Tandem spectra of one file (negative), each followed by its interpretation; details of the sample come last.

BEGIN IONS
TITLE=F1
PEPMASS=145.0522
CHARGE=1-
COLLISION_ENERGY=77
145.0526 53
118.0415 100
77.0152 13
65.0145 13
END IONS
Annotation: Ion C7H5N4-, likely [M-H]- of C7H6N4; structure open. (p = 0.99). RT 19.1 min.
Fragment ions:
- m/z 145.0526 C7H5N4- precursor
- m/z 118.0415 C6H4N3-
- m/z 77.0152 C4HN2-
- m/z 65.0145 C3HN2-

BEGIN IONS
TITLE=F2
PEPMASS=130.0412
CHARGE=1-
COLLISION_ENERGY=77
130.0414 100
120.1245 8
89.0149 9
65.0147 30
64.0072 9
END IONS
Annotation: Ion C7H4N3-, likely [M-H]- of C7H5N3; structure open. (p = 0.98). RT 19.0 min.
Candidates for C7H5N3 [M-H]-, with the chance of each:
- 2-methylprop-1-ene-1,1,3-tricarbonitrile, CC(CC#N)=C(C#N)C#N, p=0.40
- 2-(1,3-dihydropyrrol-2-ylidene)propanedinitrile, N#CC(C#N)=C1CC=CN1, p=0.08
- but-2-ene-1,1,4-tricarbonitrile, N#CCC=CC(C#N)C#N, p=0.05
- none of these, p=0.47
Fragment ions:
- m/z 130.0414 C7H4N3- precursor
- m/z 65.0147 C3HN2-
- m/z 64.0072 C3N2-•

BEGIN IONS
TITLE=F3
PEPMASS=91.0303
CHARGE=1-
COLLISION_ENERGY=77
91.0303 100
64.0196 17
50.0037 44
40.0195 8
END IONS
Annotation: Ion C5H3N2-, likely [M-H]- of C5H4N2; structure open. (p = 0.98). RT 19.1 min.
Candidates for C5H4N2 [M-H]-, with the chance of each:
- Pyrrole-2-carbonitrile, N#Cc1ccc[nH]1, p=0.13
- 1H-pyrrole-3-carbonitrile, N#Cc1cc[nH]c1, p=0.09
- none of these, p=0.78
Fragment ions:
- m/z 91.0303 C5H3N2- precursor
- m/z 64.0196 C4H2N-
- m/z 50.0037 C3N-

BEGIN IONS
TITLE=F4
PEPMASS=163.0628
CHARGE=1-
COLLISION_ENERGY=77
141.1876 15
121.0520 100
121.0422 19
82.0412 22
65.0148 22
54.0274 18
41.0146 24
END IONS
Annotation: Ion C7H7N4O-, likely [M-H]- of C7H8N4O; structure open. (p = 0.94). RT 19.1 min.
Candidates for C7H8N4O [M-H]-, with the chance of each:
- 2,5-dimethyl-1H-[1,2,4]triazolo[1,5-a]pyrimidin-7-one, Cc1cc(=O)n2[nH]c(C)nc2n1, p=0.12
- 2-amino-5-methyl-6H-pyrazolo[1,5-a]pyrimidin-7-one, CC1=Nc2cc(N)nn2C(=O)C1, p=0.04
- none of these, p=0.84
Fragment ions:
- m/z 121.0520 C5H5N4-
- m/z 82.0412 C3H4N3-
- m/z 65.0148 C3HN2-

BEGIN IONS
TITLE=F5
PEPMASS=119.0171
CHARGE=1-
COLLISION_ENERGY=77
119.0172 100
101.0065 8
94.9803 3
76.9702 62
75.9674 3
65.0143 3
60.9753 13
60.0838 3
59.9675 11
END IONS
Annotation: Best ion formula, uncertain: C4H7O2S-. Likely class: Sulfonyls. (p = 0.51). RT 19.0 min.
Fragment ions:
- m/z 119.0172 C4H7O2S- precursor
- m/z 101.0065 C4H5OS-
- m/z 76.9702 CHO2S-
- m/z 60.9753 CHOS-

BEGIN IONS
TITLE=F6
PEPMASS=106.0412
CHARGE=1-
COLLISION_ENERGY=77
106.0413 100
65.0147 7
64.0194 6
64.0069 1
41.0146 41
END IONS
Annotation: Composition C5H4N3-; not identified further. (p = 1.00). RT 19.1 min.
Fragment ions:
- m/z 106.0413 C5H4N3- precursor
- m/z 65.0147 C3HN2-
- m/z 64.0194 C4H2N-

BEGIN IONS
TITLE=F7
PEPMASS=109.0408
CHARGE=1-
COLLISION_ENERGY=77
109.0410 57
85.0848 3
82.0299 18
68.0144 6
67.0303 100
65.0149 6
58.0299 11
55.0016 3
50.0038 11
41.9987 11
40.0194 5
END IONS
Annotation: Ion C5H5N2O-, likely [M-H]- of C5H6N2O; structure open. (p = 0.99). RT 19.0 min.
Candidates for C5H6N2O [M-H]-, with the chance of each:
- N-[(Z)-2-cyanoethenyl]acetamide, CC(=O)NC=CC#N, p=0.30
- N-(1-cyanoethenyl)acetamide, C=C(C#N)NC(C)=O, p=0.08
- none of these, p=0.62
Fragment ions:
- m/z 109.0410 C5H5N2O- precursor
- m/z 82.0299 C4H4NO-
- m/z 68.0144 C3H2NO-
- m/z 67.0303 C3H3N2-
- m/z 65.0149 C3HN2-
- m/z 50.0038 C3N-
- m/z 41.9987 CNO-
- m/z 40.0194 C2H2N-

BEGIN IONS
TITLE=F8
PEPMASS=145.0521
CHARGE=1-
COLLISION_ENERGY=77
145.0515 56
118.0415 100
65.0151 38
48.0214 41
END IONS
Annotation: Ion C7H5N4-, likely [M-H]- of C7H6N4; structure open. (p = 0.92). RT 19.0 min.
Candidates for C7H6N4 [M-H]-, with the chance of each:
- 3-(1H-imidazol-2-yl)pyrrol-2-imine, N=C1N=CC=C1c1ncc[nH]1, p=0.14
- 2-(1H-pyrazol-5-yl)pyrazine, c1cnc(-c2ccn[nH]2)cn1, p=0.07
- 4,7-dihydropyrazolo[1,5-a]pyrimidine-6-carbonitrile, N#CC1=CNc2ccnn2C1, p=0.04
- none of these, p=0.75
Fragment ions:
- m/z 145.0515 C7H5N4- precursor
- m/z 118.0415 C6H4N3-
- m/z 65.0151 C3HN2-

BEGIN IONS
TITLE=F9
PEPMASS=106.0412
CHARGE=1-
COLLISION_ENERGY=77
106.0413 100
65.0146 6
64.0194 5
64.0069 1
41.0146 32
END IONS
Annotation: Ion C5H4N3-, likely [M-H]- of C5H5N3; structure open. (p = 0.90). RT 19.1 min.
Fragment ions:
- m/z 106.0413 C5H4N3- precursor
- m/z 65.0146 C3HN2-
- m/z 64.0194 C4H2N-

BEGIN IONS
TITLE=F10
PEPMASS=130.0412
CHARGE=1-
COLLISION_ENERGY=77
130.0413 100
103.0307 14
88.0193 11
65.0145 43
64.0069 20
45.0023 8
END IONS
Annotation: Composition C7H4N3-; not identified further. (p = 1.00). RT 19.1 min.
Fragment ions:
- m/z 130.0413 C7H4N3- precursor
- m/z 65.0145 C3HN2-
- m/z 64.0069 C3N2-•

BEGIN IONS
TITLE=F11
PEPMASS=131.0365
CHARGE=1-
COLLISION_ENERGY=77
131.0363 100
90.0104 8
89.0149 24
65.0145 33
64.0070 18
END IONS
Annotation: Composition C6H3N4-; not identified further. Likely class: Organonitrogen compounds. (p = 1.00). RT 19.1 min.
Fragment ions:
- m/z 131.0363 C6H3N4- precursor
- m/z 90.0104 C4N3-
- m/z 65.0145 C3HN2-
- m/z 64.0070 C3N2-•

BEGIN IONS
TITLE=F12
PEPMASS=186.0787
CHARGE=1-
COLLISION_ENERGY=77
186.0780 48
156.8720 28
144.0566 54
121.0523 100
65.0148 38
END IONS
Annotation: Ion C9H8N5-, likely [M-H]- of C9H9N5; structure open. (p = 0.95). RT 19.0 min.
Fragment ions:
- m/z 186.0780 C9H8N5- precursor
- m/z 144.0566 C8H6N3-
- m/z 121.0523 C5H5N4-
- m/z 65.0148 C3HN2-

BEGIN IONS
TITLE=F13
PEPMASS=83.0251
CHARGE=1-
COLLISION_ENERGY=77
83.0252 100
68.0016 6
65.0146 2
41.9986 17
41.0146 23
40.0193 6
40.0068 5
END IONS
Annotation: Composition C3H3N2O-; not identified further. (p = 1.00). RT 19.1 min.
Fragment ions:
- m/z 83.0252 C3H3N2O- precursor
- m/z 68.0016 C2N2O-•
- m/z 65.0146 C3HN2-
- m/z 41.9986 CNO-
- m/z 40.0193 C2H2N-

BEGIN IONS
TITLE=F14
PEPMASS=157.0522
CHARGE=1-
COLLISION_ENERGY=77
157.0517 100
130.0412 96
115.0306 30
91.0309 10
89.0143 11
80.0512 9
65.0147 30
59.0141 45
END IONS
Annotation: Ion C8H5N4-, likely [M-H]- of C8H6N4; structure open. (p = 0.92). RT 19.0 min.
Candidates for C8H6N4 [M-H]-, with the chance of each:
- [3-(cyanoamino)phenyl]cyanamide, N#CNc1cccc(NC#N)c1, p=0.06
- [2-(cyanoamino)phenyl]cyanamide, N#CNc1ccccc1NC#N, p=0.06
- quinoxaline-2,3-diimine, N=C1N=c2ccccc2=NC1=N, p=0.05
- [4-(cyanoamino)phenyl]cyanamide, N#CNc1ccc(NC#N)cc1, p=0.04
- none of these, p=0.79
Fragment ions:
- m/z 157.0517 C8H5N4- precursor
- m/z 130.0412 C7H4N3-
- m/z 91.0309 C5H3N2-
- m/z 65.0147 C3HN2-

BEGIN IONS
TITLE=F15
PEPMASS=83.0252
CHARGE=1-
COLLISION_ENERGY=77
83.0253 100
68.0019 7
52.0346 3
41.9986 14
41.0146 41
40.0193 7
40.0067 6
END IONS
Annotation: Ion C3H3N2O-, likely [M-H]- of C3H4N2O; structure open. (p = 0.98). RT 19.0 min.
Candidates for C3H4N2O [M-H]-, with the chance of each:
- N-cyanoacetamide, CC(=O)NC#N, p=0.31
- none of these, p=0.69
Fragment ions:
- m/z 83.0253 C3H3N2O- precursor
- m/z 68.0019 C2N2O-•
- m/z 41.9986 CNO-
- m/z 40.0193 C2H2N-

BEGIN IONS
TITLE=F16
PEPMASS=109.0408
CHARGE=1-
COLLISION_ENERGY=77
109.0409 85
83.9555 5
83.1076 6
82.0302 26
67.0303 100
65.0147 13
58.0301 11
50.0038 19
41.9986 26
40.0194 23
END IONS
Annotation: Ion C5H5N2O-, likely [M-H]- of C5H6N2O; structure open. (p = 0.99). RT 19.1 min.
Candidates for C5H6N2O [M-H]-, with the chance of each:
- N-[(Z)-2-cyanoethenyl]acetamide, CC(=O)NC=CC#N, p=0.30
- N-(1-cyanoethenyl)acetamide, C=C(C#N)NC(C)=O, p=0.08
- none of these, p=0.62
Fragment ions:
- m/z 109.0409 C5H5N2O- precursor
- m/z 82.0302 C4H4NO-
- m/z 67.0303 C3H3N2-
- m/z 65.0147 C3HN2-
- m/z 50.0038 C3N-
- m/z 41.9986 CNO-
- m/z 40.0194 C2H2N-

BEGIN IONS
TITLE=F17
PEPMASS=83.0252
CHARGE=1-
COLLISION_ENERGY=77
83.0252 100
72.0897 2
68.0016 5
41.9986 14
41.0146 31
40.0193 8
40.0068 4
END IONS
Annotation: Composition C3H3N2O-; not identified further. (p = 1.00). RT 19.1 min.
Fragment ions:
- m/z 83.0252 C3H3N2O- precursor
- m/z 68.0016 C2N2O-•
- m/z 41.9986 CNO-
- m/z 40.0193 C2H2N-

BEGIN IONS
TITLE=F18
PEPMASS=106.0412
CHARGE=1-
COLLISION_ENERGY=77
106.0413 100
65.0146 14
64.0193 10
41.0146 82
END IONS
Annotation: Ion C5H4N3-, likely [M-H]- of C5H5N3; structure open. (p = 0.90). RT 19.0 min.
Candidates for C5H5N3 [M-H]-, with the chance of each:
- 5-ethynyl-1H-imidazol-2-amine, C#Cc1cnc(N)[nH]1, p=0.10
- CC(CC#N)=NC#N (in silico), p=0.04
- none of these, p=0.86
Fragment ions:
- m/z 106.0413 C5H4N3- precursor
- m/z 65.0146 C3HN2-
- m/z 64.0193 C4H2N-

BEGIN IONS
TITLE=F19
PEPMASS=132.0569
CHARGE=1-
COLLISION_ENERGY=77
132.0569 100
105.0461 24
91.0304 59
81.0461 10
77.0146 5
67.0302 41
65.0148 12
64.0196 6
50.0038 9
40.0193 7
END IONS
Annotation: Composition C7H6N3-; not identified further. (p = 1.00). RT 19.1 min.
Fragment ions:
- m/z 132.0569 C7H6N3- precursor
- m/z 105.0461 C6H5N2-
- m/z 91.0304 C5H3N2-
- m/z 77.0146 C4HN2-
- m/z 67.0302 C3H3N2-
- m/z 65.0148 C3HN2-
- m/z 64.0196 C4H2N-
- m/z 50.0038 C3N-
- m/z 40.0193 C2H2N-

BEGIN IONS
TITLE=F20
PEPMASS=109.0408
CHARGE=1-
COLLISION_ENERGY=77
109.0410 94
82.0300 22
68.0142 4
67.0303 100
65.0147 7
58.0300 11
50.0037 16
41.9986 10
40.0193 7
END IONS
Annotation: Ion C5H5N2O-, likely [M-H]- of C5H6N2O; structure open. (p = 0.99). RT 19.0 min.
Candidates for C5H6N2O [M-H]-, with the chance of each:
- N-[(Z)-2-cyanoethenyl]acetamide, CC(=O)NC=CC#N, p=0.30
- N-(1-cyanoethenyl)acetamide, C=C(C#N)NC(C)=O, p=0.08
- none of these, p=0.62
Fragment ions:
- m/z 109.0410 C5H5N2O- precursor
- m/z 82.0300 C4H4NO-
- m/z 67.0303 C3H3N2-
- m/z 65.0147 C3HN2-
- m/z 50.0037 C3N-
- m/z 41.9986 CNO-
- m/z 40.0193 C2H2N-

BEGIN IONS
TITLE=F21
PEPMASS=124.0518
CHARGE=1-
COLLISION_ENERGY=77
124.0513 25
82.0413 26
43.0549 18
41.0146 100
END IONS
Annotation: Ion C5H6N3O-, likely [M-H]- of C5H7N3O; structure open. (p = 0.91). RT 19.0 min.
Fragment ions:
- m/z 124.0513 C5H6N3O- precursor
- m/z 82.0413 C3H4N3-

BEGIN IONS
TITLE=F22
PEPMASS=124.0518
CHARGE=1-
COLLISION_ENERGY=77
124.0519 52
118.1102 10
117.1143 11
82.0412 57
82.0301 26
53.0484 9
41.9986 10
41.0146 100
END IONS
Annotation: Composition C5H6N3O-; not identified further. (p = 1.00). RT 19.1 min.
Fragment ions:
- m/z 124.0519 C5H6N3O- precursor
- m/z 82.0412 C3H4N3-
- m/z 82.0301 C4H4NO-
- m/z 41.9986 CNO-

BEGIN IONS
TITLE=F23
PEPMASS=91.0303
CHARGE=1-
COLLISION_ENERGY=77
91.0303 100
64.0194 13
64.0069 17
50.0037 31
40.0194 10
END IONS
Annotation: Composition C5H3N2-; not identified further. (p = 1.00). RT 19.0 min.
Fragment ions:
- m/z 91.0303 C5H3N2- precursor
- m/z 64.0194 C4H2N-
- m/z 64.0069 C3N2-•
- m/z 50.0037 C3N-

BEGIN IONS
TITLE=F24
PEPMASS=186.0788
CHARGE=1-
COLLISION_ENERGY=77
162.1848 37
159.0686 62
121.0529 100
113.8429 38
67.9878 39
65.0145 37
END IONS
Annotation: Ion C9H8N5-, likely [M-H]- of C9H9N5; structure open. (p = 0.92). RT 19.0 min.
Fragment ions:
- m/z 159.0686 C8H7N4-
- m/z 121.0529 C5H5N4-
- m/z 65.0145 C3HN2-

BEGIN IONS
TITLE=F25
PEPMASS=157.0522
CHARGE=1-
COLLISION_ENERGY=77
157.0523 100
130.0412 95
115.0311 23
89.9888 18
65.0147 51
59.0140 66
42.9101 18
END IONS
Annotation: Ion C8H5N4-, likely [M-H]- of C8H6N4; structure open. (p = 0.92). RT 19.1 min.
Candidates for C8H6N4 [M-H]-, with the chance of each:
- [3-(cyanoamino)phenyl]cyanamide, N#CNc1cccc(NC#N)c1, p=0.06
- [2-(cyanoamino)phenyl]cyanamide, N#CNc1ccccc1NC#N, p=0.06
- quinoxaline-2,3-diimine, N=C1N=c2ccccc2=NC1=N, p=0.05
- [4-(cyanoamino)phenyl]cyanamide, N#CNc1ccc(NC#N)cc1, p=0.04
- none of these, p=0.79
Fragment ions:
- m/z 157.0523 C8H5N4- precursor
- m/z 130.0412 C7H4N3-
- m/z 65.0147 C3HN2-

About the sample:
Species: Escherichia coli
Mass spectrometer: Thermo Orbitrap Exploris 240
Dose: 4x MIC
Material: bacterial cell pellet
Strain: clinical isolate
Time: 4 h
Study: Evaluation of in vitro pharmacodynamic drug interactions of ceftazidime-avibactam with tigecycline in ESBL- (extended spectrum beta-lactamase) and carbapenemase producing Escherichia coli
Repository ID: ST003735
